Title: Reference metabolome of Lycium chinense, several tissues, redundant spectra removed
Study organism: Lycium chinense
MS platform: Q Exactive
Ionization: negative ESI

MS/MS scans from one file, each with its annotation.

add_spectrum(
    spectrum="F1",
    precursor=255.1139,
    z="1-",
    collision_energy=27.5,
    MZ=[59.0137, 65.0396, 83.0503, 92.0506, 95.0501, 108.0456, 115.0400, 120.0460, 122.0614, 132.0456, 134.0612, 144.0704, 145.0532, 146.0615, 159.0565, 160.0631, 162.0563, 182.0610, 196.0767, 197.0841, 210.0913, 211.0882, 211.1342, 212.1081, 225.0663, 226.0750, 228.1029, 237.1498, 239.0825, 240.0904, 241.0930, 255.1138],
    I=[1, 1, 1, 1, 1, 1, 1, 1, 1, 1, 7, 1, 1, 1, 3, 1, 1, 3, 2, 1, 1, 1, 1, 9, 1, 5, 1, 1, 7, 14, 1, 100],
    ion=["C2H3O2-", "C5H5-", "C5H7O-", "", "C6H7O-", "C6H6NO-", "", "C7H6NO-", "C7H8NO-", "C8H6NO-", "C8H8NO-", "", "C9H7NO-•", "C9H8NO-", "C9H7N2O- (loss of C6H8O)", "", "C9H8NO2- (loss of C6H7N)", "C12H8NO- (loss of C3H7NO)", "C13H10NO- (loss of C2H5NO)", "", "", "", "", "C14H14NO- (loss of HNCO)", "", "C13H10N2O2-•", "C14H14NO2- (loss of HCN)", "", "C14H11N2O2- (loss of CH4)", "C14H12N2O2-•", "", "C15H15N2O2- (precursor)"]
)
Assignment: Ion C15H15N2O2-, likely [M-H]- of C15H16N2O2; structure open.

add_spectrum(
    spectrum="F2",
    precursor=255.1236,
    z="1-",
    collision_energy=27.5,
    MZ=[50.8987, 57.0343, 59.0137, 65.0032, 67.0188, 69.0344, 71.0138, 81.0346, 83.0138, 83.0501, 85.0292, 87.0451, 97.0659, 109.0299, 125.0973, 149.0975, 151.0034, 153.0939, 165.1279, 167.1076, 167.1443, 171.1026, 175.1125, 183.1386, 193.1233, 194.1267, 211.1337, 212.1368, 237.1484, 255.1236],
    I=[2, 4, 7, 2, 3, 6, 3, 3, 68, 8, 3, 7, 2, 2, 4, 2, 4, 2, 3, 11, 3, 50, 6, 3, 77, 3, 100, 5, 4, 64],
    ion=["", "C3H5O-", "C2H3O2-", "", "", "C4H5O-", "", "", "C4H3O2-", "C5H7O-", "", "C4H7O2-", "", "", "C8H13O-", "", "", "", "", "C10H15O2- (loss of C3H4O3)", "", "C9H15O3- (loss of C4H4O2)", "C12H15O- (loss of CH4O4)", "", "C12H17O2- (loss of CH2O3)", "", "C12H19O3- (loss of CO2)", "", "", "C13H19O5- (precursor)"]
)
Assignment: The ion is C13H19O5-.

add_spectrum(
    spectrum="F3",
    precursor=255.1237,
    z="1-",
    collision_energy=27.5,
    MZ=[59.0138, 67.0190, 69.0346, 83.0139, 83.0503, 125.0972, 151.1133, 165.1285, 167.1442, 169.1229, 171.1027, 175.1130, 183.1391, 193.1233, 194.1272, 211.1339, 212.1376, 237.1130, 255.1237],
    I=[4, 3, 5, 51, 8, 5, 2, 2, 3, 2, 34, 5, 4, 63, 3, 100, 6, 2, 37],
    ion=["", "", "C4H5O-", "C4H3O2-", "C5H7O-", "C8H13O-", "", "", "", "", "C9H15O3- (loss of C4H4O2)", "C12H15O- (loss of CH4O4)", "C11H19O2- (loss of C2O3)", "C12H17O2- (loss of CH2O3)", "", "C12H19O3- (loss of CO2)", "", "", "C13H19O5- (precursor)"]
)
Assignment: The ion is C13H19O5-.

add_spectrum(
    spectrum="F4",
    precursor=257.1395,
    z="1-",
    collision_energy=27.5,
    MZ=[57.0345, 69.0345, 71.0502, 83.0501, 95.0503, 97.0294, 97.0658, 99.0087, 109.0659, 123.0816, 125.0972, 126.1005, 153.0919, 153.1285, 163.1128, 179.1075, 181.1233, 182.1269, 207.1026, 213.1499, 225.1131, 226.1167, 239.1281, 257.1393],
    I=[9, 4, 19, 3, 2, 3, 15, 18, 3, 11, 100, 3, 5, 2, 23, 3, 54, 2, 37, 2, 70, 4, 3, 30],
    ion=["C3H5O-", "C4H5O-", "C4H7O-", "", "", "C5H5O2-", "C6H9O-", "C4H3O3-", "C7H9O-", "C8H11O-", "C8H13O-", "", "", "", "C11H15O- (loss of C2H6O4)", "", "C11H17O2- (loss of C2H4O3)", "", "C12H15O3- (loss of CH6O2)", "C12H21O3- (loss of CO2)", "C12H17O4- (loss of CH4O)", "", "", "C13H21O5- (precursor)"]
)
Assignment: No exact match. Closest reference: 4-Oxododecanedioic acid, O=C(O)CCCCCCCC(=O)CCC(=O)O ([M-H]- 243.1238), shifted by +14.0157 (+CH2). Formula C13H22O5, [M-H]-. The scaffold is a hypothesis.

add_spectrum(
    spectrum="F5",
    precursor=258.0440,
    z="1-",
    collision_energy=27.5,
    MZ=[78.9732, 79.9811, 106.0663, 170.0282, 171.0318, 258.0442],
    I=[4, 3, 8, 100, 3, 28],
    ion=["", "", "C7H8N-", "C7H8NO2S- (loss of C3H4O3)", "", "C10H12NO5S- (precursor)"]
)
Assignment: Ion C10H12NO5S-, likely [M-H]- of C10H13NO5S; structure open.
Structure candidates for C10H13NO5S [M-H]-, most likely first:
  48% 2-hydroxy-3-[(4-methylphenyl)sulfonylamino]propanoic acid, Cc1ccc(S(=O)(=O)NCC(O)C(=O)O)cc1
  52% other

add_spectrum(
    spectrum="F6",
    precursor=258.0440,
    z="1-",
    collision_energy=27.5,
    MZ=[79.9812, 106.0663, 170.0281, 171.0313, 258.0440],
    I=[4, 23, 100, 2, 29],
    ion=["", "C7H8N-", "C7H8NO2S- (loss of C3H4O3)", "", "C10H12NO5S- (precursor)"]
)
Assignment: Ion C10H12NO5S-, likely [M-H]- of C10H13NO5S; structure open.
Structure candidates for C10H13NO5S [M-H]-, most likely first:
  48% 2-hydroxy-3-[(4-methylphenyl)sulfonylamino]propanoic acid, Cc1ccc(S(=O)(=O)NCC(O)C(=O)O)cc1
  52% other

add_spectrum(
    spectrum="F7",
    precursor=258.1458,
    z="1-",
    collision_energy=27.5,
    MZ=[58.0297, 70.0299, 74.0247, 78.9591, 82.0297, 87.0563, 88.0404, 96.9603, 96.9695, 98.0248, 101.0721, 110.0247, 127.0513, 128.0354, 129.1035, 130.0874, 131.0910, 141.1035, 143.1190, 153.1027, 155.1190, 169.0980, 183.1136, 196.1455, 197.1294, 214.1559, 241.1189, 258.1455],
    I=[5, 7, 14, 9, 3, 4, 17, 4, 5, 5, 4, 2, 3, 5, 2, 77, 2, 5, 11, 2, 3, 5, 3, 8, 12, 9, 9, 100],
    ion=["C2H4NO-", "C3H4NO-", "C2H4NO2-", "", "C4H4NO-", "C3H7N2O-", "C3H6NO2-", "", "", "C4H4NO2-", "C4H9N2O-", "", "C5H7N2O2-", "C5H6NO3-", "", "C6H12NO2-", "", "C7H13N2O-", "C7H15N2O-", "", "C8H15N2O-", "C8H13N2O2- (loss of C3H7NO2)", "C9H15N2O2- (loss of C2H5NO2)", "C10H18N3O- (loss of CH2O3)", "C10H17N2O2- (loss of CH3NO2)", "C10H20N3O2- (loss of CO2)", "", "C11H20N3O4- (precursor)"]
)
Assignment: Ion C11H20N3O4-, likely [M-H]- of C11H21N3O4; structure open. Likely class: Carboxylic acids and derivatives.

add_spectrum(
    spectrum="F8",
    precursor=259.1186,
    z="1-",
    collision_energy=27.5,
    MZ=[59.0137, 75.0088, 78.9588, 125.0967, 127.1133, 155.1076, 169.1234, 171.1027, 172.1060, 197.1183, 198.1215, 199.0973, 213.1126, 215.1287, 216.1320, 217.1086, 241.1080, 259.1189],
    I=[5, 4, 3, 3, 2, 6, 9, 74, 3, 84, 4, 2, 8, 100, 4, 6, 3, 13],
    ion=["C2H3O2-", "", "", "", "", "C9H15O2-", "C10H17O2- (loss of C2H2O4)", "C9H15O3- (loss of C3H4O3)", "", "C11H17O3- (loss of CH2O3)", "", "", "", "C11H19O4- (loss of CO2)", "", "C10H17O5- (loss of C2H2O)", "", "C12H19O6- (precursor)"]
)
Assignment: The ion is C12H19O6-.

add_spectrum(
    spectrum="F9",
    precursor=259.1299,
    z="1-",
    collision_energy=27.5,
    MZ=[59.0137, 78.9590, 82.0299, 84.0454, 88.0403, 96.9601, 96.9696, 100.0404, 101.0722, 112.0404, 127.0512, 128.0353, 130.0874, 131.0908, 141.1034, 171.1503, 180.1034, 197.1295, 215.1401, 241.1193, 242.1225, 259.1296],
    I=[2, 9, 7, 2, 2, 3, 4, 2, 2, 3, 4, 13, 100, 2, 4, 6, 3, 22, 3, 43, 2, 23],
    ion=["", "", "C4H4NO-", "C4H6NO-", "", "", "", "", "C4H9N2O-", "", "C5H7N2O2-", "C5H6NO3-", "C6H12NO2-", "", "", "C9H19N2O- (loss of C2O4)", "", "C10H17N2O2- (loss of CH2O3)", "", "C11H17N2O4- (loss of H2O)", "", "C11H19N2O5- (precursor)"]
)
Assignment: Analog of 2-(3-carboxypropanoylamino)-3-methylpentanoic acid (CCC(C)C(N=C(O)CCC(=O)O)C(=O)O); mass difference +29.0265, +CH3N. That gives C11H20N2O5 ([M-H]-). The scaffold is a hypothesis.

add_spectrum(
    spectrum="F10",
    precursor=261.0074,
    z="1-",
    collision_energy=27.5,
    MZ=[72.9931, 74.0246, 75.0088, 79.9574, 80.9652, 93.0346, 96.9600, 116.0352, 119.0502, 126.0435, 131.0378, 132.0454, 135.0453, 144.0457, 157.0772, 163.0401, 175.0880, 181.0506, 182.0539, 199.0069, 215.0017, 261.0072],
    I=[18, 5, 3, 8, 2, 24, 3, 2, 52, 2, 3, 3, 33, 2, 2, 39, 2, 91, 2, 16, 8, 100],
    ion=["C2HO3-", "", "", "", "", "C6H5O-", "", "", "C8H7O-", "", "", "", "C8H7O2-", "", "", "C9H7O3- (loss of H2O4S)", "", "C9H9O4- (loss of SO3)", "", "C8H7O4S- (loss of CH2O3)", "C8H7O5S- (loss of CH2O2)", "C9H9O7S- (precursor)"]
)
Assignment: The ion is C9H9O7S-.

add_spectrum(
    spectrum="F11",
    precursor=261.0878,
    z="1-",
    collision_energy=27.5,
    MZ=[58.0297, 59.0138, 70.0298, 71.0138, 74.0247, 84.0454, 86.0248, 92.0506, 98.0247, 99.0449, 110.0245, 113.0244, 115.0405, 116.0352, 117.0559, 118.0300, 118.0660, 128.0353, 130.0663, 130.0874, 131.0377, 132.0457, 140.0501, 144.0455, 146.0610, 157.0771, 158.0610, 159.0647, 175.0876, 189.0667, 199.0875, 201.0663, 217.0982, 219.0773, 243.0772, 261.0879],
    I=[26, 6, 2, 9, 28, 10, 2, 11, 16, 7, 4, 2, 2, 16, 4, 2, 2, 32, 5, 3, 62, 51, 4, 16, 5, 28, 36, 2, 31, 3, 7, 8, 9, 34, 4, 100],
    ion=["C2H4NO-", "C2H3O2-", "C3H4NO-", "C3H3O2-", "C2H4NO2-", "C4H6NO-", "", "C6H6N-", "C4H4NO2-", "C5H7O2-", "C5H4NO2-", "", "", "C4H6NO3-", "C5H9O3-", "", "", "C5H6NO3-", "C9H8N-", "", "C8H5NO-•", "C8H6NO-", "C10H6N-", "C9H6NO-", "C9H8NO-", "C10H9N2-", "C10H8NO-", "", "C10H11N2O- (loss of C3H2O3)", "C10H9N2O2- (loss of C3H4O2)", "C12H11N2O- (loss of CH2O3)", "", "C12H13N2O2- (loss of CO2)", "C11H11N2O3- (loss of C2H2O)", "", "C13H13N2O4- (precursor)"]
)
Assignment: The ion is C13H13N2O4-.

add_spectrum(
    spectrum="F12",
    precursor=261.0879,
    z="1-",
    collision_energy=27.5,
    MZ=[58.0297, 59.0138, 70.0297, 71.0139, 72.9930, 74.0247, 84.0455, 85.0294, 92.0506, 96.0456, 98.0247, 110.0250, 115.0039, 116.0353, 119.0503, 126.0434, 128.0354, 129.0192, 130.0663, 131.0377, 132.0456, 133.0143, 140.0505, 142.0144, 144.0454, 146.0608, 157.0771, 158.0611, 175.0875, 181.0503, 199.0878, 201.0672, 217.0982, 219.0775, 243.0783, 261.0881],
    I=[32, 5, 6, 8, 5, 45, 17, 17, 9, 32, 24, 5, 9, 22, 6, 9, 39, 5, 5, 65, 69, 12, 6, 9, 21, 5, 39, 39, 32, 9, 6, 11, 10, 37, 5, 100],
    ion=["C2H4NO-", "C2H3O2-", "C3H4NO-", "C3H3O2-", "C2HO3-", "C2H4NO2-", "C4H6NO-", "C4H5O2-", "C6H6N-", "C5H6NO-", "C4H4NO2-", "C5H4NO2-", "C4H3O4-", "C4H6NO3-", "C8H7O-", "C5H6N2O2-•", "C5H6NO3-", "C5H5O4-", "C9H8N-", "C8H5NO-•", "C8H6NO-", "", "C10H6N-", "C5H4NO4-", "C9H6NO-", "C9H8NO-", "C10H9N2-", "C10H8NO-", "C10H11N2O- (loss of C3H2O3)", "C9H9O4- (loss of C4H4N2)", "C12H11N2O- (loss of CH2O3)", "C11H9N2O2- (loss of C2H4O2)", "C12H13N2O2- (loss of CO2)", "C11H11N2O3- (loss of C2H2O)", "C13H11N2O3- (loss of H2O)", "C13H13N2O4- (precursor)"]
)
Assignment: The ion is C13H13N2O4-.

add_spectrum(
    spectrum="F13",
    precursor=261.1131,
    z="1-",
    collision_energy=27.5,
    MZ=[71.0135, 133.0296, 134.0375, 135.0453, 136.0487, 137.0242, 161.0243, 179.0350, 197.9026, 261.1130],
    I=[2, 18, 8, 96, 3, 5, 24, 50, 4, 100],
    ion=["", "C8H5O2-", "", "C8H7O2-", "", "C7H5O3-", "C9H5O3-", "C9H7O4- (loss of C6H10)", "", "C15H17O4- (precursor)"]
)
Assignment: Ion C15H17O4-, likely [M-H]- of C15H18O4; structure open.
Structure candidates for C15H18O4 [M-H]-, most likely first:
  16% CCC=CCCOC(=O)C=Cc1ccc(O)c(O)c1 (in silico)
  13% cyclohexyl (E)-3-(3,4-dihydroxyphenyl)prop-2-enoate, O=C(C=Cc1ccc(O)c(O)c1)OC1CCCCC1
  71% other

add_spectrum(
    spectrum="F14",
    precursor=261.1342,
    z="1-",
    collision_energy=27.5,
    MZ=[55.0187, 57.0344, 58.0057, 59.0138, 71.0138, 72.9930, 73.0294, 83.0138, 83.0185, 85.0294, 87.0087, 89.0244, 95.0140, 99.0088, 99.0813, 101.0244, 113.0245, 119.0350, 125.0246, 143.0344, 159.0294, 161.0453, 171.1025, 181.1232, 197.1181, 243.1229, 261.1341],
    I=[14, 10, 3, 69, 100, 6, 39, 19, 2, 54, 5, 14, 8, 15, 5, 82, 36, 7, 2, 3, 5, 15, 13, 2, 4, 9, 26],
    ion=["C3H3O-", "C3H5O-", "", "C2H3O2-", "C3H3O2-", "C2HO3-", "C3H5O2-", "C4H3O2-", "", "C4H5O2-", "C3H3O3-", "C3H5O3-", "C5H3O2-", "C4H3O3-", "C6H11O-", "C4H5O3-", "C5H5O3-", "C4H7O4-", "", "", "C6H7O5-", "C6H9O5-", "C9H15O3- (loss of C3H6O3)", "", "C11H17O3- (loss of CH2O2 + H2O)", "", "C12H21O6- (precursor)"]
)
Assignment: Ion C12H21O6-, likely [M-H]- of C12H22O6; structure open.

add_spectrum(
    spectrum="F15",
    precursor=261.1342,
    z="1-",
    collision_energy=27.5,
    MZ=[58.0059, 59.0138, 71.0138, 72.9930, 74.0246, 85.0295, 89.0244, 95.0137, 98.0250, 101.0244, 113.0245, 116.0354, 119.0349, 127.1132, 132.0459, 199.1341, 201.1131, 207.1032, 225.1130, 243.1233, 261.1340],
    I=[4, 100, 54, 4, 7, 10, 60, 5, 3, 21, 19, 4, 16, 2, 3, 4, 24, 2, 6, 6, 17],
    ion=["", "C2H3O2-", "C3H3O2-", "", "", "C4H5O2-", "C3H5O3-", "C5H3O2-", "", "C4H5O3-", "C5H5O3-", "", "C4H7O4-", "", "", "", "C10H17O4- (loss of C2H4O2)", "", "C12H17O4- (loss of 2 H2O)", "", "C12H21O6- (precursor)"]
)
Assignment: The ion is C12H21O6-.

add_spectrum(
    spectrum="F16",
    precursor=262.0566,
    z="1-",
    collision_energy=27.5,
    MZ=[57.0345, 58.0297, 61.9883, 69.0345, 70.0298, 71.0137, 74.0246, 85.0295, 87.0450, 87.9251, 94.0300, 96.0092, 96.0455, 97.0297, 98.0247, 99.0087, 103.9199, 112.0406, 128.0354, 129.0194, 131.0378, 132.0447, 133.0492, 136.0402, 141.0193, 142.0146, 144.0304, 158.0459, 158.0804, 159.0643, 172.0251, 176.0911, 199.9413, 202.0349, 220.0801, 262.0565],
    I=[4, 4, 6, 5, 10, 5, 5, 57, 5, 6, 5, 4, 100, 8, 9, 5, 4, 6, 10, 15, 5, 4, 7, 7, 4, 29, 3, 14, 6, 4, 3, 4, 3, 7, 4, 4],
    ion=["C3H5O-", "C2H4NO-", "", "C4H5O-", "C3H4NO-", "C3H3O2-", "C2H4NO2-", "C4H5O2-", "C4H7O2-", "", "C5H4NO-", "", "C5H6NO-", "C5H5O2-", "C4H4NO2-", "C4H3O3-", "", "C5H6NO2-", "C5H6NO3-", "C5H5O4-", "", "", "", "C7H6NO2-", "", "C5H4NO4-", "", "C6H8NO4-", "", "", "", "", "", "", "", "C9H12NO8- (precursor)"]
)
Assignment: Ion C9H12NO8-, likely [M-H]- of C9H13NO8; structure open.
Structure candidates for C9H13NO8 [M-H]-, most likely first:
  27% Ascorbalamic acid, O=C(O)C1CC(O)(C2(O)OCC(O)C2O)C(=O)N1
  5% O=C1NC(=O)C(C2OC(CO)C(O)C(O)C2O)O1
  68% other

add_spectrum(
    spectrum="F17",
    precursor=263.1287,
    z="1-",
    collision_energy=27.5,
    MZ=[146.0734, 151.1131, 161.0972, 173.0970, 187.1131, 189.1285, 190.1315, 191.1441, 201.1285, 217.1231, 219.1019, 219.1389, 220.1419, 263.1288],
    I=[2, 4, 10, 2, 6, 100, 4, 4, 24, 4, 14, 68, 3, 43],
    ion=["", "", "C11H13O-", "", "C13H15O- (loss of C2H4O3)", "C13H17O- (loss of C2H2O3)", "", "", "C14H17O- (loss of CH2O3)", "", "", "C14H19O2- (loss of CO2)", "", "C15H19O4- (precursor)"]
)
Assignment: Ion C15H19O4-, likely [M-H]- of C15H20O4; structure open.

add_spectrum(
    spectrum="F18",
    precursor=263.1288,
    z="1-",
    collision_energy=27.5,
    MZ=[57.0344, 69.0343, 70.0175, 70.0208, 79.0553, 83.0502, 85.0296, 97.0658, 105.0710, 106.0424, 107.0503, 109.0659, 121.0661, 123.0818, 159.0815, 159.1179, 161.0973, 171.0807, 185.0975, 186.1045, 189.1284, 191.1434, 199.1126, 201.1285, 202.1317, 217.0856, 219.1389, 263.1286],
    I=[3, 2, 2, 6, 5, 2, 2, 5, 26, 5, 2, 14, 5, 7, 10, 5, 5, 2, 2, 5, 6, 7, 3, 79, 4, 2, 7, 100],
    ion=["", "", "", "", "C6H7-", "", "", "C6H9O-", "C8H9-", "", "", "C7H9O-", "C8H9O-", "C8H11O-", "C11H11O-", "C12H15-", "C11H13O-", "", "", "", "C13H17O- (loss of C2H2O3)", "", "C14H15O- (loss of CH2O2 + H2O)", "C14H17O- (loss of CH2O3)", "", "", "C14H19O2- (loss of CO2)", "C15H19O4- (precursor)"]
)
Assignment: Ion C15H19O4-, likely [M-H]- of C15H20O4; structure open.
